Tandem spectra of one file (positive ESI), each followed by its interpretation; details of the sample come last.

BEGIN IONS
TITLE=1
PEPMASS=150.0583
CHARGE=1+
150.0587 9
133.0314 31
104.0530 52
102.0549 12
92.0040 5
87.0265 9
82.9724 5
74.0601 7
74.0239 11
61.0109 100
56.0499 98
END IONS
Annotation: C5H11NO2S, seen as [M+H]+. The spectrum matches Methionine, CSCCC(N)C(=O)O (MSI level 2). Compound class: Organic acids and derivatives > Carboxylic acids and derivatives. RT = 18.4 min Collision energy 53.
Assigned peaks: 150.0587 C5H12NO2S+ precursor; 133.0314 C5H9O2S+; 104.0530 C4H10NS+; 102.0549 C4H8NO2+; 87.0265 C4H7S+; 74.0601 C3H8NO+; 74.0239 C2H4NO2+; 61.0109 C2H5S+; 56.0499 C3H6N+

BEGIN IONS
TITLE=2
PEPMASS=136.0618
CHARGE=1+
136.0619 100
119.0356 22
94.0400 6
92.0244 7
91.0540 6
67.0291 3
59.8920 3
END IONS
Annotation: The ion is C5H6N5+. Class: Imidazopyrimidines. (p = 1.00). RT = 18.4 min Collision energy 53.
Assigned peaks: 136.0619 C5H6N5+ precursor; 119.0356 C5H3N4+; 94.0400 C4H4N3+; 92.0244 C4H2N3+; 67.0291 C3H3N2+

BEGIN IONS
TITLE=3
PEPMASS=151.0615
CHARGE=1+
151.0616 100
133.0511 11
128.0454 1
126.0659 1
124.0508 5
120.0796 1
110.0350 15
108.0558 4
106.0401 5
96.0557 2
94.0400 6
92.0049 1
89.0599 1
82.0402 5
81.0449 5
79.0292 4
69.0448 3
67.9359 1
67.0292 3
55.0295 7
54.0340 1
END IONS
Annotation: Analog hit: Hypoxanthine | O=c1[nH]cnc2[nH]cnc12 | [M+H]+ | delta +14.0157 | +CH2. Likely C6H6N4O, observed as [M+H]+. The scaffold is a hypothesis. RT = 18.4 min Collision energy 53.
Assigned peaks: 151.0616 C6H7N4O+ precursor; 133.0511 C6H5N4+; 124.0508 C5H6N3O+; 110.0350 C4H4N3O+; 108.0558 C5H6N3+; 106.0401 C5H4N3+; 96.0557 C4H6N3+; 94.0400 C4H4N3+; 82.0402 C3H4N3+; 81.0449 C4H5N2+; 79.0292 C4H3N2+; 69.0448 C3H5N2+; 67.0292 C3H3N2+; 55.0295 C2H3N2+; 54.0340 C3H4N+

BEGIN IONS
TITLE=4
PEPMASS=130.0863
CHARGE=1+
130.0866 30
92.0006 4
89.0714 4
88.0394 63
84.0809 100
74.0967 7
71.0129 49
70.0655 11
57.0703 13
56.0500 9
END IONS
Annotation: The ion is C6H12NO2+. Class: Carboxylic acids and derivatives. (p = 1.00). RT = 18.5 min Collision energy 53.
Assigned peaks: 130.0866 C6H12NO2+ precursor; 88.0394 C3H6NO2+; 84.0809 C5H10N+; 74.0967 C4H12N+; 71.0129 C3H3O2+; 70.0655 C4H8N+; 57.0703 C4H9+; 56.0500 C3H6N+

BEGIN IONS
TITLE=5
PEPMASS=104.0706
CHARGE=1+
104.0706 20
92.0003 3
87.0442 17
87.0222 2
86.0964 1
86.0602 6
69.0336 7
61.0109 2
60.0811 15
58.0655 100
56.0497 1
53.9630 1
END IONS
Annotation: Ion C4H10NO2+, likely [M+H]+ of C4H9NO2; structure open. (p = 0.87). RT = 18.5 min Collision energy 53.
Assigned peaks: 104.0706 C4H10NO2+ precursor; 87.0442 C4H7O2+; 86.0602 C4H8NO+; 69.0336 C4H5O+; 60.0811 C3H10N+; 58.0655 C3H8N+

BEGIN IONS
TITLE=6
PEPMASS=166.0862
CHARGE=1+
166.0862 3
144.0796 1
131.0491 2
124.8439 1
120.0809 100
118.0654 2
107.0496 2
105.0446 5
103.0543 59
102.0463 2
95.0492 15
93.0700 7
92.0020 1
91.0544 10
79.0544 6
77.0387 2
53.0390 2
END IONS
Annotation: Level 2: Phenylalanine | C9H11NO2 | [M+H]+ | NC(Cc1ccccc1)C(=O)O. Class: Organic acids and derivatives > Carboxylic acids and derivatives. RT = 18.6 min Collision energy 53.
Assigned peaks: 166.0862 C9H12NO2+ precursor; 120.0809 C8H10N+ phenylalanine immonium; 118.0654 C8H8N+; 107.0496 C7H7O+; 103.0543 C8H7+; 95.0492 C6H7O+; 93.0700 C7H9+; 91.0544 C7H7+ benzyl/tropylium; 79.0544 C6H7+; 53.0390 C4H5+

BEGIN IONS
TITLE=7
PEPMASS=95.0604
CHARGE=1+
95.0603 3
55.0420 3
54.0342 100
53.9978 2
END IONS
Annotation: The ion is C5H7N2+. (p = 1.00). RT = 18.5 min Collision energy 53.
Assigned peaks: 95.0603 C5H7N2+ precursor; 54.0342 C3H4N+

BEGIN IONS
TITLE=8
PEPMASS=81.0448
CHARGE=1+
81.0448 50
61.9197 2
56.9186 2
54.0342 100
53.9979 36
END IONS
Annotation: The ion is C4H5N2+. May be an in-source fragment. (p = 0.99). RT = 18.9 min Collision energy 53.
Assigned peaks: 81.0448 C4H5N2+ precursor; 54.0342 C3H4N+

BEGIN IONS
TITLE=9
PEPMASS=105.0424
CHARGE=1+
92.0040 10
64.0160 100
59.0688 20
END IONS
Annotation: The ion is C4H6N2Na+. This ion alone may not settle the call. (p = 0.94). RT = 18.9 min Collision energy 53.
Assigned peaks: 64.0160 C2H3NNa+

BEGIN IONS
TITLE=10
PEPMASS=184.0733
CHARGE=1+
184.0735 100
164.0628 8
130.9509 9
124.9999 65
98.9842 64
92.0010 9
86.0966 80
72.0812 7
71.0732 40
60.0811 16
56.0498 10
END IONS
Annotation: The ion is C5H15NO4P+. (p = 1.00). RT = 18.6 min Collision energy 53.
Assigned peaks: 184.0735 C5H15NO4P+ precursor; 124.9999 C2H6O4P+; 98.9842 H4O4P+; 86.0966 C5H12N+; 72.0812 C4H10N+; 60.0811 C3H10N+; 56.0498 C3H6N+

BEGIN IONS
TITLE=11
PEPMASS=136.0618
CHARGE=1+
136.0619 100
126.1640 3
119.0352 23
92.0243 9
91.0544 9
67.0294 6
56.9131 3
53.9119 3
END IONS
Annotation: The ion is C5H6N5+. Class: Imidazopyrimidines. (p = 1.00). RT = 18.8 min Collision energy 53.
Assigned peaks: 136.0619 C5H6N5+ precursor; 119.0352 C5H3N4+; 92.0243 C4H2N3+; 67.0294 C3H3N2+

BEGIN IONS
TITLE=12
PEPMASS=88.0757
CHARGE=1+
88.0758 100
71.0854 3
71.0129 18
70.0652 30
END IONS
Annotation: Ion C4H10NO+, likely [M+H]+ of C4H9NO; structure open. (p = 0.97). RT = 18.7 min Collision energy 53.
Ranked candidates for C4H9NO [M+H]+: 0.32 2-(1-Aziridinyl)ethanol, OCCN1CC1; 0.06 pyrrolidin-3-ol, OC1CCNC1; 0.05 3-aminobutan-2-one, CC(=O)C(C)N; 0.57 something else
Assigned peaks: 88.0758 C4H10NO+ precursor; 70.0652 C4H8N+

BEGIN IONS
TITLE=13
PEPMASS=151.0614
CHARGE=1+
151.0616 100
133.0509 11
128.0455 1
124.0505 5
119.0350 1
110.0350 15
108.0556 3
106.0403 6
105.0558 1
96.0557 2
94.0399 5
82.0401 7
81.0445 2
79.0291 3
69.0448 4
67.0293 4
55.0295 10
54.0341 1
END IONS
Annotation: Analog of Hypoxanthine (O=c1[nH]cnc2[nH]cnc12); mass difference +14.0157, +CH2. That gives C6H6N4O ([M+H]+). The scaffold is a hypothesis. RT = 18.8 min Collision energy 53.
Assigned peaks: 151.0616 C6H7N4O+ precursor; 133.0509 C6H5N4+; 124.0505 C5H6N3O+; 119.0350 C5H3N4+; 110.0350 C4H4N3O+; 108.0556 C5H6N3+; 106.0403 C5H4N3+; 96.0557 C4H6N3+; 94.0399 C4H4N3+; 82.0401 C3H4N3+; 81.0445 C4H5N2+; 79.0291 C4H3N2+; 69.0448 C3H5N2+; 67.0293 C3H3N2+; 55.0295 C2H3N2+; 54.0341 C3H4N+

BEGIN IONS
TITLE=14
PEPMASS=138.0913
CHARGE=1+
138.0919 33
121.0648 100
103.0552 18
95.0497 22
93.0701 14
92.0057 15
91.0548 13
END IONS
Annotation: The ion is C8H12NO+. Class: Benzene and substituted derivatives. (p = 1.00). RT = 18.7 min Collision energy 53.
Assigned peaks: 138.0919 C8H12NO+ precursor; 121.0648 C8H9O+; 103.0552 C8H7+; 95.0497 C6H7O+; 93.0701 C7H9+; 91.0548 C7H7+

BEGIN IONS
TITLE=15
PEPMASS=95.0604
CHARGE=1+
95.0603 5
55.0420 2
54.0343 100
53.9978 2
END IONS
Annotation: The ion is C5H7N2+. (p = 1.00). RT = 18.9 min Collision energy 53.
Assigned peaks: 95.0603 C5H7N2+ precursor; 54.0343 C3H4N+

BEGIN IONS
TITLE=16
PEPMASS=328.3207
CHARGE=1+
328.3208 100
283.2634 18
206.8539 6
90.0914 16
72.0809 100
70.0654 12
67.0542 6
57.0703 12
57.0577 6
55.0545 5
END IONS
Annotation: Ion C20H42NO2+, likely [M+H]+ of C20H41NO2; structure open. Class: Fatty Acyls. (p = 0.97). RT = 18.5 min Collision energy 53.
Ranked candidates for C20H41NO2 [M+H]+: 0.16 2-(dimethylamino)ethyl hexadecanoate, CCCCCCCCCCCCCCCC(=O)OCCN(C)C; 0.09 1-(dimethylamino)ethyl hexadecanoate, CCCCCCCCCCCCCCCC(=O)OC(C)N(C)C; 0.75 something else
Assigned peaks: 328.3208 C20H42NO2+ precursor; 283.2634 C18H35O2+; 90.0914 C4H12NO+; 72.0809 C4H10N+; 70.0654 C4H8N+; 67.0542 C5H7+; 57.0703 C4H9+; 55.0545 C4H7+

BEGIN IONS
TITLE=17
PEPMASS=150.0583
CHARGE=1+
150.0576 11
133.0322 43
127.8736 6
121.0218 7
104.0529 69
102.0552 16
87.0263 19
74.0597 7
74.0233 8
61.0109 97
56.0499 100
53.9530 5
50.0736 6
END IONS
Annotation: Putatively Methionine (C5H11NO2S, [M+H]+): CSCCC(N)C(=O)O. Class: Organic acids and derivatives / Carboxylic acids and derivatives. RT = 18.8 min Collision energy 53.
Assigned peaks: 150.0576 C5H12NO2S+ precursor; 133.0322 C5H9O2S+; 104.0529 C4H10NS+; 102.0552 C4H8NO2+; 87.0263 C4H7S+; 74.0597 C3H8NO+; 74.0233 C2H4NO2+; 61.0109 C2H5S+; 56.0499 C3H6N+

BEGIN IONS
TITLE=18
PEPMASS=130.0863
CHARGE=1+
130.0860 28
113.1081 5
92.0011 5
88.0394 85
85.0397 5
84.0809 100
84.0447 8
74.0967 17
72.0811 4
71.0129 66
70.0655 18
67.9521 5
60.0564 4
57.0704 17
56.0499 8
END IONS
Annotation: Ion C6H12NO2+, likely [M+H]+ of C6H11NO2; structure open. Class: Carboxylic acids and derivatives. (p = 0.98). RT = 18.9 min Collision energy 53.
Ranked candidates for C6H11NO2 [M+H]+: 0.34 Pipecolic acid, O=C(O)C1CCCCN1; 0.04 2-iminohexanoic acid, CCCCC(=N)C(=O)O; 0.62 something else
Assigned peaks: 130.0860 C6H12NO2+ precursor; 88.0394 C3H6NO2+; 84.0809 C5H10N+; 84.0447 C4H6NO+; 74.0967 C4H12N+; 72.0811 C4H10N+; 71.0129 C3H3O2+; 70.0655 C4H8N+; 57.0704 C4H9+; 56.0499 C3H6N+

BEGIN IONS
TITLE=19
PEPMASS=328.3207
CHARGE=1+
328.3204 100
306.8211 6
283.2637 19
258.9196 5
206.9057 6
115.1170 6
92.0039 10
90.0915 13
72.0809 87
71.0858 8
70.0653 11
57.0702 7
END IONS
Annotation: Ion C20H42NO2+, likely [M+H]+ of C20H41NO2; structure open. Class: Fatty Acyls. (p = 0.96). RT = 18.8 min Collision energy 53.
Ranked candidates for C20H41NO2 [M+H]+: 0.16 2-(dimethylamino)ethyl hexadecanoate, CCCCCCCCCCCCCCCC(=O)OCCN(C)C; 0.09 1-(dimethylamino)ethyl hexadecanoate, CCCCCCCCCCCCCCCC(=O)OC(C)N(C)C; 0.75 something else
Assigned peaks: 328.3204 C20H42NO2+ precursor; 283.2637 C18H35O2+; 90.0915 C4H12NO+; 72.0809 C4H10N+; 71.0858 C5H11+; 70.0653 C4H8N+; 57.0702 C4H9+

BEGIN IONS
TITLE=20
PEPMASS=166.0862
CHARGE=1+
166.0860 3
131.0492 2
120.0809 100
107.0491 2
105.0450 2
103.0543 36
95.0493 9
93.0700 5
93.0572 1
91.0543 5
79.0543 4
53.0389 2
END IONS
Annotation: Putatively Phenylalanine (C9H11NO2, [M+H]+): c1(CC(N)C(=O)O)ccccc1. (Carboxylic acids and derivatives). RT = 19.0 min Collision energy 53.
Assigned peaks: 166.0860 C9H12NO2+ precursor; 120.0809 C8H10N+ phenylalanine immonium; 107.0491 C7H7O+; 103.0543 C8H7+; 95.0493 C6H7O+; 93.0700 C7H9+; 91.0543 C7H7+ benzyl/tropylium; 79.0543 C6H7+; 53.0389 C4H5+

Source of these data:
Sample origin: Mus musculus
Acquired on: Thermo Q Exactive Orbitrap
Study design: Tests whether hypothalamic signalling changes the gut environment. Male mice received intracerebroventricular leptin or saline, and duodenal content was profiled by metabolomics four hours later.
Dose: 3 µg per mouse
Material: duodenum intestinal content
Treatment: intracerebroventricular leptin
Time: 4 h after injection
Run details: sample source: Intestinal content
Project: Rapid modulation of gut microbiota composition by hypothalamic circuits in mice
